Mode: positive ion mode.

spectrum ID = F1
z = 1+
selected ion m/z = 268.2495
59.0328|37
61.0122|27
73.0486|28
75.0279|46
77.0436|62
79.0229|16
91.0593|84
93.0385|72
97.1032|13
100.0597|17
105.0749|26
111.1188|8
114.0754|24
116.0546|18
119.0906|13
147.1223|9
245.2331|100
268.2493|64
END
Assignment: Unknown. Eluted at 818 s.

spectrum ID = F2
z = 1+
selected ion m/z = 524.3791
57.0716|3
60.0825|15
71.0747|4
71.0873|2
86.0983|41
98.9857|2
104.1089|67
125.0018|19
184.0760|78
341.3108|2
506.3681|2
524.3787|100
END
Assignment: No annotation. Eluted at 794 s.

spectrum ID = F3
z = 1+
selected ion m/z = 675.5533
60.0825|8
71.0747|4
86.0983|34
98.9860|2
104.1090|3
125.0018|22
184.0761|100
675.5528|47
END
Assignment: Unknown. Eluted at 856 s.

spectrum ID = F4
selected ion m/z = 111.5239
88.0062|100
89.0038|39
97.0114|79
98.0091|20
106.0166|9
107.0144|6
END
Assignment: Unknown. Eluted at 827 s.

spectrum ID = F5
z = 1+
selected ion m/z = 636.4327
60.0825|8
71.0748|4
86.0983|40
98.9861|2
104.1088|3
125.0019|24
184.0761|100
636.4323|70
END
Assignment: Unknown. Eluted at 795 s.

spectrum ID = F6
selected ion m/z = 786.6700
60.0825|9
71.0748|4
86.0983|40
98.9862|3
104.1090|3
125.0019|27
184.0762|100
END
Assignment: Unassigned. Eluted at 874 s.

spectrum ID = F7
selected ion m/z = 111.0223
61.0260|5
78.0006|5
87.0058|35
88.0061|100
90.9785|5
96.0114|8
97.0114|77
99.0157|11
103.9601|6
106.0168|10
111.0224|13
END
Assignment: No confident match or formula. Eluted at 864 s.

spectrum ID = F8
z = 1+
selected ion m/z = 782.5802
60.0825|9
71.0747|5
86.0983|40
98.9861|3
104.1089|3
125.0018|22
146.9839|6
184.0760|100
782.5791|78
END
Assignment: Unassigned. Eluted at 853 s.

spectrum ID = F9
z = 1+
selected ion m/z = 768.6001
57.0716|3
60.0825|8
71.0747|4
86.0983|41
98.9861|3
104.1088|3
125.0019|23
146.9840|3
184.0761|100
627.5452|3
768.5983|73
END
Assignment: Composition C41H84N3NaO6P+; not identified further. Another ion of the same compound would help confirm this. (p = 0.90). Eluted at 877 s.
Annotated peaks: m/z 184.0761 C12H10NO+; m/z 768.5983 C41H84N3NaO6P+ precursor

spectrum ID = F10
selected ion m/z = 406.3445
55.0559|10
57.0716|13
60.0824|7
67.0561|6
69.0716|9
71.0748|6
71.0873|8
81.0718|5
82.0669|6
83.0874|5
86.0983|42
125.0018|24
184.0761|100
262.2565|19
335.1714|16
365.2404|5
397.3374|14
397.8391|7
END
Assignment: No confident match or formula. Eluted at 822 s.

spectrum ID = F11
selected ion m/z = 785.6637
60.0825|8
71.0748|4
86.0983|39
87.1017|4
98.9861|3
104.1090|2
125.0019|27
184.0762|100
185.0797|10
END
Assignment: No confident match or formula. Eluted at 874 s.

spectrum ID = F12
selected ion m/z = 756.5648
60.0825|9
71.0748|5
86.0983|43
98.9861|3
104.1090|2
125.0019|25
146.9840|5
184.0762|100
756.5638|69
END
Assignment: No annotation. Eluted at 875 s.

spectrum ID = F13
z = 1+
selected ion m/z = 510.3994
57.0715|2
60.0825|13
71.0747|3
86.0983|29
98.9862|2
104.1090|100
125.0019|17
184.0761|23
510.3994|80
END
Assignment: No confident match or formula. Eluted at 797 s.

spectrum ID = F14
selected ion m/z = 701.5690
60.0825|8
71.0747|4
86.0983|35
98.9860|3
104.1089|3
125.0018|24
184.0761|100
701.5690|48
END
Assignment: Not annotated. Eluted at 850 s.

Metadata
Species: Homo sapiens
Study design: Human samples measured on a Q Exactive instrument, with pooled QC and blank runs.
Sample metadata: method: Q Exactive
Data set: data grenoble-08-06-2020-blabla
